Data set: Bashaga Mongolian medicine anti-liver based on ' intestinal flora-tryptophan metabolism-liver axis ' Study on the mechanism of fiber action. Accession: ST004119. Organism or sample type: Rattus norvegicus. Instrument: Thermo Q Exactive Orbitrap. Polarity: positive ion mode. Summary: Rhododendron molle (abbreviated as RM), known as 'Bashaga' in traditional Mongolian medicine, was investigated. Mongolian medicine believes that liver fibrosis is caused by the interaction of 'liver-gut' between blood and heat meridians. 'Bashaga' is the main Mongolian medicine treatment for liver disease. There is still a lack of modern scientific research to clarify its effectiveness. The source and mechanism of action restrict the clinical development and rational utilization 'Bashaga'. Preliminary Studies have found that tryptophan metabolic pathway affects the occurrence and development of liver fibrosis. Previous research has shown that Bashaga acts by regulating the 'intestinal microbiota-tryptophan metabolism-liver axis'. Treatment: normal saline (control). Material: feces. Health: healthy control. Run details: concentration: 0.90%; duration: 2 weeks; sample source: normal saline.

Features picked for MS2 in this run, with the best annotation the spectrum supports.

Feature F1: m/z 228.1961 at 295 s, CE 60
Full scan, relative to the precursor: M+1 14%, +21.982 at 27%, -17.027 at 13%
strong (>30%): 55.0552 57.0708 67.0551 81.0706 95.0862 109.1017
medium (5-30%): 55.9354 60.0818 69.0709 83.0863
Ion formula C13H26NO2+; adduct and structure open.
Peak assignments: 109.1017: C8H13+; 95.0862: C7H11+; 83.0863: C6H11+; 81.0706: C6H9+; 69.0709: C5H9+; 67.0551: C5H7+; 60.0818: C3H10N+; 57.0708: C4H9+; 55.0552: C4H7+
Chance of each structure for C13H25NO2 [M+H]+: 13-aminotridec-8-enoic acid, NCCCCC=CCCCCCCC(=O)O: 0.23; 12-oxotridecanamide, CC(=O)CCCCCCCCCCC(N)=O: 0.17; other: 0.60

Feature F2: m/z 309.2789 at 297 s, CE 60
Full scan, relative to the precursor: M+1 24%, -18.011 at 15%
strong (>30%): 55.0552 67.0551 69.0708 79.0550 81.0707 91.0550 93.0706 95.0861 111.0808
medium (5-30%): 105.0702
Ion formula C20H37O2+; adduct and structure open.
Peak assignments: 111.0808: C7H11O+; 105.0702: C8H9+; 95.0861: C7H11+; 93.0706: C7H9+; 91.0550: C7H7+; 81.0707: C6H9+; 79.0550: C6H7+; 69.0708: C5H9+; 67.0551: C5H7+; 55.0552: C4H7+

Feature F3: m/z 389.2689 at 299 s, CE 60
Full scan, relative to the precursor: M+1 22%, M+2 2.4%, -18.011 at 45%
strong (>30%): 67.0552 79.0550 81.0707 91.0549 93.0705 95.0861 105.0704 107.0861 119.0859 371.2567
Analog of Resibufogenin (CC12CCC(O)CC1CCC1C2CCC2(C)C(c3ccc(=O)oc3)CC3OC312); mass difference +4.0313, +H4. 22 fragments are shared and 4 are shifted. That gives C24H36O4 ([M+H]+). Treat the relationship as a lead only.
Peak assignments: 119.0859: C9H11+; 107.0861: C8H11+; 105.0704: C8H9+; 95.0861: C7H11+; 93.0705: C7H9+; 91.0549: C7H7+; 81.0707: C6H9+; 79.0550: C6H7+; 67.0552: C5H7+

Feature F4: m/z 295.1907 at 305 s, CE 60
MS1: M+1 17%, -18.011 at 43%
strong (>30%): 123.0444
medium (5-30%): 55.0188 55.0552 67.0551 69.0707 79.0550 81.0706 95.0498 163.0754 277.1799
Ion C17H27O4+, likely [M+H]+ of C17H26O4; structure open.
Peak assignments: 163.0754: C10H11O2+; 123.0444: C7H7O2+; 95.0498: C6H7O+; 81.0706: C6H9+; 79.0550: C6H7+; 69.0707: C5H9+; 67.0551: C5H7+; 55.0552: C4H7+; 55.0188: C3H3O+
Chance of each structure for C17H26O4 [M+H]+: O=C(O)CCCCCCCCCCc1cc(O)cc(O)c1 (in silico): 0.12; 11-(3,4-dihydroxyphenyl)undecanoic acid, O=C(O)CCCCCCCCCCc1ccc(O)c(O)c1: 0.04; 1-(3,5-dihydroxyphenyl)nonan-2-yl acetate, CCCCCCCC(Cc1cc(O)cc(O)c1)OC(C)=O: 0.03; other: 0.81

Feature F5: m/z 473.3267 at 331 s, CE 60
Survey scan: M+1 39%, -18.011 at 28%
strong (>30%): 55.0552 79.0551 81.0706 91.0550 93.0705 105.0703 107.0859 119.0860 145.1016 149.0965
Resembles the [M+H]+ spectrum of Enoxolone (CC1(C(=O)O)CCC2(C)CCC3(C)C(=C2C1)CC(=O)C1C2(C)CCC(O)C(C)(C)C2CCC13C, m/z 471.3469); the precursor differs by +O -CH2. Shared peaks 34, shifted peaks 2. Ion C29H45O5+, neutral C29H44O5. The formula is firmer than the structure.
Peak assignments: 149.0965: C10H13O+; 145.1016: C11H13+; 119.0860: C9H11+; 107.0859: C8H11+; 105.0703: C8H9+; 93.0705: C7H9+; 91.0550: C7H7+; 81.0706: C6H9+; 79.0551: C6H7+; 55.0552: C4H7+

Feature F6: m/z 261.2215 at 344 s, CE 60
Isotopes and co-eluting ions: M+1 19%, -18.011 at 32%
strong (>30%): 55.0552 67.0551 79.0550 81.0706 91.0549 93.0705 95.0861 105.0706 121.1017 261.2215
Ion formula C18H29O+; adduct and structure open.
Peak assignments: 261.2215: C18H29O+ (precursor); 121.1017: C9H13+; 105.0706: C8H9+; 95.0861: C7H11+; 93.0705: C7H9+; 91.0549: C7H7+; 81.0706: C6H9+; 79.0550: C6H7+; 67.0551: C5H7+; 55.0552: C4H7+

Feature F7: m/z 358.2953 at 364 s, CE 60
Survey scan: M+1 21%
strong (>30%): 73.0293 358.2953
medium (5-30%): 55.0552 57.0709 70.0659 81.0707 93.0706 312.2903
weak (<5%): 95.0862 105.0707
Best ion formula, uncertain: C20H40NO4+. Another ion of the same compound would help confirm this.
Peak assignments: 358.2953: C20H40NO4+ (precursor); 105.0707: C8H9+; 95.0862: C7H11+; 93.0706: C7H9+; 81.0707: C6H9+; 73.0293: C3H5O2+; 70.0659: C4H8N+; 57.0709: C4H9+; 55.0552: C4H7+

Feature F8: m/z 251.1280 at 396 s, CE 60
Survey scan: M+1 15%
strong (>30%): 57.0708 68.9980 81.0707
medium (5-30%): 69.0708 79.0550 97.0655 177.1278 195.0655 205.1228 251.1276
Ion C14H19O4+, likely [M+H]+ of C14H18O4; structure open.
Peak assignments: 251.1276: C14H19O4+ (precursor); 205.1228: C13H17O2+ (CH2O2 lost); 195.0655: C10H11O4+ (C4H8 lost); 177.1278: C12H17O+ (C2H2O3 lost); 97.0655: C6H9O+; 81.0707: C6H9+; 79.0550: C6H7+; 69.0708: C5H9+; 68.9980: C3HO2+; 57.0708: C4H9+
Chance of each structure for C14H18O4 [M+H]+: 3,6-ditert-butylfuro[3,2-b]furan-2,5-dione, CC(C)(C)C1=C2OC(=O)C(C(C)(C)C)=C2OC1=O: 0.07; 1,4-ditert-butylfuro[3,4-c]furan-3,6-dione, CC(C)(C)C1=C2C(=O)OC(C(C)(C)C)=C2C(=O)O1: 0.07; C=CC1(C)COC(=O)C12OC(C(C)CC)=CC2=O: 0.06; other: 0.80

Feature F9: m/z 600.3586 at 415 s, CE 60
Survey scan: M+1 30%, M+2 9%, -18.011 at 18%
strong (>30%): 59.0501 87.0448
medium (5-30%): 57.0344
No confident match or formula.

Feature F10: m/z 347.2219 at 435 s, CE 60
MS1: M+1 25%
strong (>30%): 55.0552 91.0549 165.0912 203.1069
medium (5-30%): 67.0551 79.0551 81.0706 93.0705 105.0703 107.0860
Ion formula C21H31O4+; adduct and structure open.
Peak assignments: 203.1069: C13H15O2+; 165.0912: C10H13O2+; 107.0860: C8H11+; 105.0703: C8H9+; 93.0705: C7H9+; 91.0549: C7H7+; 81.0706: C6H9+; 79.0551: C6H7+; 67.0551: C5H7+; 55.0552: C4H7+
Chance of each structure for C21H30O4 [M+H]+: CC(=O)Oc1c(C)c(C)c2c(c1C)CCC(C)(CCCC1(C)CO1)O2: 0.09; Cc1c(C)c2c(c(C)c1O)C=CC(C)(CCCC(C)CCC(=O)O)O2 (in silico): 0.07; other: 0.84

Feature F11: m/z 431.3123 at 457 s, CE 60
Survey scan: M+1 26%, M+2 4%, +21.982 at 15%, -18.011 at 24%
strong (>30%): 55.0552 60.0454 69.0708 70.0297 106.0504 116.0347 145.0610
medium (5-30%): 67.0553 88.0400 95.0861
Ion C22H43N2O6+, likely [M+H]+ of C22H42N2O6; structure open.
Peak assignments: 145.0610: C5H9N2O3+; 116.0347: C4H6NO3+; 106.0504: C3H8NO3+; 95.0861: C7H11+; 88.0400: C3H6NO2+; 70.0297: C3H4NO+; 69.0708: C5H9+; 67.0553: C5H7+; 60.0454: C2H6NO+; 55.0552: C4H7+
Chance of each structure for C22H42N2O6 [M+H]+: N-3-hydroxy-13-methyl-hexadecanoyl glycyl-serine, CC(C)CCCCCCCCCCCC(O)CC(=O)NCC(=O)NC(CO)C(=O)O: 0.10; other: 0.90

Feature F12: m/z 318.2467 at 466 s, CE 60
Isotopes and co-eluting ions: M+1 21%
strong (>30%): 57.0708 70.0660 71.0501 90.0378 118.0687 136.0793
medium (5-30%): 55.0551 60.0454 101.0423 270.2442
Ion C17H36NO2S+, likely [M+H]+ of C17H35NO2S; structure open.
Peak assignments: 270.2442: C16H32NO2+ (CH4S lost); 136.0793: C5H14NOS+; 118.0687: C5H12NS+; 101.0423: C5H9S+; 90.0378: C3H8NS+; 71.0501: C4H7O+; 70.0660: C4H8N+; 60.0454: C2H6NO+; 57.0708: C4H9+; 55.0551: C4H7+
Chance of each structure for C17H35NO2S [M+H]+: N-(1-hydroxy-4-methylsulfanylbutan-2-yl)dodecanamide, CCCCCCCCCCCC(=O)NC(CO)CCSC: 0.23; other: 0.77

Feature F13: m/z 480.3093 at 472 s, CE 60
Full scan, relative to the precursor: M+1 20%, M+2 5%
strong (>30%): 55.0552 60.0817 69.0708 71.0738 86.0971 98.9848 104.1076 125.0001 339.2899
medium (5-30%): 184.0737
Ion formula C23H47NO7P+; adduct and structure open.
Peak assignments: 184.0737: C5H15NO4P+; 125.0001: C2H6O4P+; 104.1076: C5H14NO+; 98.9848: H4O4P+; 86.0971: C5H12N+; 69.0708: C5H9+; 60.0817: C3H10N+; 55.0552: C4H7+

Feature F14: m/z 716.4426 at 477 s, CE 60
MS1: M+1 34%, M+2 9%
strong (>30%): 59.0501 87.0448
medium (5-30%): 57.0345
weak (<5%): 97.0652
Unknown.

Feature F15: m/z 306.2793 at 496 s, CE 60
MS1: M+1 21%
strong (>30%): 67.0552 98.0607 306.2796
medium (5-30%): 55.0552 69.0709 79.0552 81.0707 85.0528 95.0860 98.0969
Ion formula C20H36NO+; adduct and structure open.
Peak assignments: 306.2796: C20H36NO+ (precursor); 98.0969: C6H12N+; 98.0607: C5H8NO+; 95.0860: C7H11+; 81.0707: C6H9+; 79.0552: C6H7+; 69.0709: C5H9+; 67.0552: C5H7+; 55.0552: C4H7+
Chance of each structure for C20H35NO [M+H]+: 2-[(8Z,11Z)-heptadeca-8,11-dienyl]-4,5-dihydro-1,3-oxazole, CCCCCC=CCC=CCCCCCCCC1=NCCO1: 0.29; other: 0.71

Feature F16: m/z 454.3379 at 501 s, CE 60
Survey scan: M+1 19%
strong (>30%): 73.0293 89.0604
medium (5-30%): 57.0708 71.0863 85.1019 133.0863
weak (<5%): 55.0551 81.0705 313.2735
Best ion formula, uncertain: C22H48NO8+.
Peak assignments: 133.0863: C6H13O3+; 89.0604: C4H9O2+; 85.1019: C6H13+; 73.0293: C3H5O2+; 71.0863: C5H11+; 57.0708: C4H9+

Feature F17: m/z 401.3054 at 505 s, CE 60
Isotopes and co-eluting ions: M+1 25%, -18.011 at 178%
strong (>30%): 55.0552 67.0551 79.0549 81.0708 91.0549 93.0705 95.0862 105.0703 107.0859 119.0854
Ion formula C26H41O3+; adduct and structure open.
Peak assignments: 119.0854: C9H11+; 107.0859: C8H11+; 105.0703: C8H9+; 95.0862: C7H11+; 93.0705: C7H9+; 91.0549: C7H7+; 81.0708: C6H9+; 79.0549: C6H7+; 67.0551: C5H7+; 55.0552: C4H7+

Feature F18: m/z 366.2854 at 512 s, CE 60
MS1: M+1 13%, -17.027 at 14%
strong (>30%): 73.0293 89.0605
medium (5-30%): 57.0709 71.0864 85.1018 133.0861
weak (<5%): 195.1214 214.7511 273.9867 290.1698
Ion C18H40NO6+, likely [M+NH4]+ of C18H36O6; structure open.
Peak assignments: 133.0861: C6H13O3+; 89.0605: C4H9O2+; 85.1018: C6H13+; 73.0293: C3H5O2+; 71.0864: C5H11+; 57.0709: C4H9+

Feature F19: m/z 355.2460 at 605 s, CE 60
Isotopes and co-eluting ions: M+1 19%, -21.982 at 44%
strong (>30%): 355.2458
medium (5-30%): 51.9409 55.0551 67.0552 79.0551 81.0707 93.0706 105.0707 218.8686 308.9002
Ion formula C18H36NaO5+; adduct and structure open. Another ion of the same compound would help confirm this.
Peak assignments: 355.2458: C18H36NaO5+ (precursor); 105.0707: C8H9+; 93.0706: C7H9+; 81.0707: C6H9+; 79.0551: C6H7+; 67.0552: C5H7+; 55.0551: C4H7+

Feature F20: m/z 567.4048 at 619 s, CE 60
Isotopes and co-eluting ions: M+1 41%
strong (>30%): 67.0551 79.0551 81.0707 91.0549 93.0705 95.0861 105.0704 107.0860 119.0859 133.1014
Best ion formula, uncertain: C36H55O5+.
Peak assignments: 133.1014: C10H13+; 119.0859: C9H11+; 107.0860: C8H11+; 105.0704: C8H9+; 95.0861: C7H11+; 93.0705: C7H9+; 91.0549: C7H7+; 81.0707: C6H9+; 79.0551: C6H7+; 67.0551: C5H7+

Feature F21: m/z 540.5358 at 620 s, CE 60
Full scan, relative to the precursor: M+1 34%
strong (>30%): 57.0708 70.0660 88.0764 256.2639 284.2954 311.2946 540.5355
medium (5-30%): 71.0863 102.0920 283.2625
Ion formula C34H70NO3+; adduct and structure open.
Peak assignments: 540.5355: C34H70NO3+ (precursor); 284.2954: C18H38NO+; 256.2639: C16H34NO+; 102.0920: C5H12NO+; 88.0764: C4H10NO+; 71.0863: C5H11+; 70.0660: C4H8N+; 57.0708: C4H9+
Chance of each structure for C34H69NO3 [M+H]+: 2-[dodecyl(2-hydroxyethyl)amino]ethyl octadecanoate, CCCCCCCCCCCCCCCCCC(=O)OCCN(CCO)CCCCCCCCCCCC: 0.14; other: 0.86

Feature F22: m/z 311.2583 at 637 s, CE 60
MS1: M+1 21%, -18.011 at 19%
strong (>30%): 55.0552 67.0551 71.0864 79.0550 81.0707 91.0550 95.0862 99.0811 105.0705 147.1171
Ion formula C19H35O3+; adduct and structure open.
Peak assignments: 147.1171: C11H15+; 105.0705: C8H9+; 99.0811: C6H11O+; 95.0862: C7H11+; 91.0550: C7H7+; 81.0707: C6H9+; 79.0550: C6H7+; 71.0864: C5H11+; 67.0551: C5H7+; 55.0552: C4H7+

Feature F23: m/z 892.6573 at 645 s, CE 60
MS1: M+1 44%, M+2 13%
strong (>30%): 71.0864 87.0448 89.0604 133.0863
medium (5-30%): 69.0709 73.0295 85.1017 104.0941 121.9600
Ion C44H94NO16+, likely [M+NH4]+ of C44H90O16; structure open.
Peak assignments: 133.0863: C6H13O3+; 89.0604: C4H9O2+; 87.0448: C4H7O2+; 85.1017: C6H13+; 73.0295: C3H5O2+; 71.0864: C5H11+; 69.0709: C5H9+
Chance of each structure for C44H90O16 [M+NH4]+: CCCCCCCCCCCCCCOCCOCCOCCOCCOCCOCCOCCOCCOCCOCCOCCOCCOCCOCCOCCO: 0.48; other: 0.52

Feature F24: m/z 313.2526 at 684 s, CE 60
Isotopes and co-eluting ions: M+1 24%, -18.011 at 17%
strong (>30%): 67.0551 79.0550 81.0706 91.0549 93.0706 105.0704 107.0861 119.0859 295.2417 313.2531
Ion formula C22H33O+; adduct and structure open.
Peak assignments: 313.2531: C22H33O+ (precursor); 119.0859: C9H11+; 107.0861: C8H11+; 105.0704: C8H9+; 93.0706: C7H9+; 91.0549: C7H7+; 81.0706: C6H9+; 79.0550: C6H7+; 67.0551: C5H7+

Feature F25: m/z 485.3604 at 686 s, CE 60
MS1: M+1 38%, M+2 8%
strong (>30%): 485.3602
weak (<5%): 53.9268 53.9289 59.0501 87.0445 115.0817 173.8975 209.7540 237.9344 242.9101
Unassigned.

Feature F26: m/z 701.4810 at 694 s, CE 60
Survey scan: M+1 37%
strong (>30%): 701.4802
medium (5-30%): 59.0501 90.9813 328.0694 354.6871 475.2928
Not annotated.

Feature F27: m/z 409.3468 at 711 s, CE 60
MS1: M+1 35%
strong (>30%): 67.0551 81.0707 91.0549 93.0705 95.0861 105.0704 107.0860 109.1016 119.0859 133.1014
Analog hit: Protopanaxadiol | CC(C)=CCCC(C)(O)C1CCC2(C)C1C(O)CC1C3(C)CCC(O)C(C)(C)C3CCC12C | [M+H-2H2O]+ | delta -16.0313 | -CH4. 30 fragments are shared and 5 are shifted. Ion formula C29H45O+. The formula is firmer than the structure.
Peak assignments: 133.1014: C10H13+; 119.0859: C9H11+; 109.1016: C8H13+; 107.0860: C8H11+; 105.0704: C8H9+; 95.0861: C7H11+; 93.0705: C7H9+; 91.0549: C7H7+; 81.0707: C6H9+; 67.0551: C5H7+
